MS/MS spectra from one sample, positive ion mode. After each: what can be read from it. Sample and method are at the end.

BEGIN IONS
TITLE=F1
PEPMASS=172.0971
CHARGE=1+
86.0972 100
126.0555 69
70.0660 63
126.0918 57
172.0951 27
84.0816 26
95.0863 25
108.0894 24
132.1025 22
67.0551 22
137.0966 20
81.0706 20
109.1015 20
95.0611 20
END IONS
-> Likely formula C8H13NO3 ([M+H]+, ion C8H14NO3+). RT = 357 s.
Peak assignments: m/z 126.0918 C7H12NO+ (loss of CH2O2); m/z 126.0555 C6H8NO2+ (loss of C2H6O); m/z 95.0863 C7H11+ (loss of CH3NO3); m/z 86.0972 C5H12N+ (loss of C3H2O3); m/z 84.0816 C5H10N+ (loss of C3H4O3); m/z 81.0706 C6H9+ (loss of C2H5NO3); m/z 70.0660 C4H8N+ (loss of C4H6O3); m/z 67.0551 C5H7+ (loss of C3H7NO3)

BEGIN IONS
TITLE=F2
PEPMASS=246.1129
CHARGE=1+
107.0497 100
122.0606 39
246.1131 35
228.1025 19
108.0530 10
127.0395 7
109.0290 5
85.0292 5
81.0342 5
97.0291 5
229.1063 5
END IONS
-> Ion formula C14H16NO3+; adduct and structure open. RT = 358 s.
Peak assignments: m/z 246.1131 precursor; m/z 228.1025 C14H14NO2+ (loss of H2O); m/z 127.0395 C6H7O3+ (loss of C8H9N); m/z 122.0606 C7H8NO+ (loss of C7H8O2); m/z 109.0290 C6H5O2+ (loss of C8H11NO); m/z 107.0497 C7H7O+ (loss of C7H9NO2); m/z 97.0291 C5H5O2+ (loss of C9H11NO); m/z 85.0292 C4H5O2+ (loss of C10H11NO); m/z 81.0342 C5H5O+ (loss of C9H11NO2)

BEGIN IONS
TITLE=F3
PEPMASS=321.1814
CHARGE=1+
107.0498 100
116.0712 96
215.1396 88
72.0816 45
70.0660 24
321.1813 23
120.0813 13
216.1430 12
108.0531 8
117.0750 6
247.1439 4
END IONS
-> Likely formula C17H24N2O4 ([M+H]+, ion C17H25N2O4+). RT = 358 s.
Peak assignments: m/z 321.1813 precursor; m/z 215.1396 C10H19N2O3+ (loss of C7H6O); m/z 120.0813 C8H10N+; m/z 116.0712 C5H10NO2+; m/z 107.0498 C7H7O+; m/z 72.0816 C4H10N+; m/z 70.0660 C4H8N+
Possible structures for C17H24N2O4 [M+H]+ (probability): CC(C)C(NCc1ccccc1O)C(=O)N1CCCC1C(=O)O (in silico): 13%; none of these: 87%

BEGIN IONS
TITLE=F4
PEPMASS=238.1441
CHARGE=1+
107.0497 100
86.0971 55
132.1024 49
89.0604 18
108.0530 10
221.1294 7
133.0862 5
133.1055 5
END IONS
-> Likely formula C13H19NO3 ([M+H]+, ion C13H20NO3+). RT = 361 s.
Peak assignments: m/z 132.1024 C6H14NO2+ (loss of C7H6O); m/z 107.0497 C7H7O+ (loss of C6H13NO2); m/z 86.0971 C5H12N+ (loss of C8H8O3)

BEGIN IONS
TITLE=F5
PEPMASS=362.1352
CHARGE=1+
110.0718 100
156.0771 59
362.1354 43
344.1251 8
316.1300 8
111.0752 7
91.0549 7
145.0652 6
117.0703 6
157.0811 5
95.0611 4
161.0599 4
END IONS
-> Likely formula C17H19N3O6 ([M+H]+, ion C17H20N3O6+). Class: Carboxylic acids and derivatives. RT = 361 s.
Peak assignments: m/z 362.1354 precursor; m/z 344.1251 C17H18N3O5+ (loss of H2O); m/z 316.1300 C16H18N3O4+ (loss of CH2O2); m/z 161.0599 C10H9O2+; m/z 156.0771 C6H10N3O2+; m/z 145.0652 C10H9O+; m/z 117.0703 C9H9+; m/z 110.0718 C5H8N3+; m/z 95.0611 C5H7N2+; m/z 91.0549 C7H7+
Possible structures for C17H19N3O6 [M+H]+ (probability): O=C(CC(O)(Cc1ccccc1)C(=O)O)NC(Cc1cnc[nH]1)C(=O)O (in silico): 15%; none of these: 85%

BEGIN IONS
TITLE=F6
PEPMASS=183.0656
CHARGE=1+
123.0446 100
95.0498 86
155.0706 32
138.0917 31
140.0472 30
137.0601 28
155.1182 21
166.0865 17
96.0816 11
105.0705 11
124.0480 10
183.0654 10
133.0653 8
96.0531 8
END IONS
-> Ion formula C9H11O4+; adduct and structure open. RT = 361 s.
Peak assignments: m/z 183.0654 precursor; m/z 155.0706 C8H11O3+ (loss of CO); m/z 140.0472 C7H8O3+•; m/z 137.0601 C8H9O2+ (loss of CH2O2); m/z 123.0446 C7H7O2+ (loss of C2H4O2); m/z 105.0705 C8H9+ (loss of CH2O4); m/z 95.0498 C6H7O+ (loss of C3H4O3)

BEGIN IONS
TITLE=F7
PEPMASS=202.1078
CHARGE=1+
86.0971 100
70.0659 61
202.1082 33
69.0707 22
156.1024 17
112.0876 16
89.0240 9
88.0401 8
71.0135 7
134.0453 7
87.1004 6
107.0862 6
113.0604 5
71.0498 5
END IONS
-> Ion formula C9H16NO4+; adduct and structure open. RT = 361 s.
Peak assignments: m/z 202.1082 precursor; m/z 156.1024 C8H14NO2+ (loss of CH2O2); m/z 134.0453 C4H8NO4+ (loss of C5H8); m/z 113.0604 C6H9O2+ (loss of C3H7NO2); m/z 107.0862 C8H11+ (loss of CH5NO4); m/z 89.0240 C3H5O3+ (loss of C6H11NO); m/z 88.0401 C3H6NO2+ (loss of C6H10O2); m/z 86.0971 C5H12N+ (loss of C4H4O4); m/z 71.0498 C4H7O+ (loss of C5H9NO3); m/z 71.0135 C3H3O2+ (loss of C6H13NO2); m/z 70.0659 C4H8N+ (loss of C5H8O4); m/z 69.0707 C5H9+ (loss of C4H7NO4)

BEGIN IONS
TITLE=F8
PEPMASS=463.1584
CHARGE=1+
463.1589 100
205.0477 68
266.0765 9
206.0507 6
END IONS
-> Likely formula C21H28O10 ([M+Na]+, ion C21H28NaO10+). RT = 361 s.
Peak assignments: m/z 463.1589 precursor; m/z 266.0765 C11H15NaO6+•; m/z 205.0477 C9H10NaO4+
Possible structures for C21H28O10 [M+Na]+ (probability): COc1cc(C(O)C(CO)Oc2c(OC)cc(C(O)C(O)CO)cc2OC)ccc1O: 23%; none of these: 77%

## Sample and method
Species: Cyrtopodium glutiniferum
Instrument: Q Exactive Plus
Preparation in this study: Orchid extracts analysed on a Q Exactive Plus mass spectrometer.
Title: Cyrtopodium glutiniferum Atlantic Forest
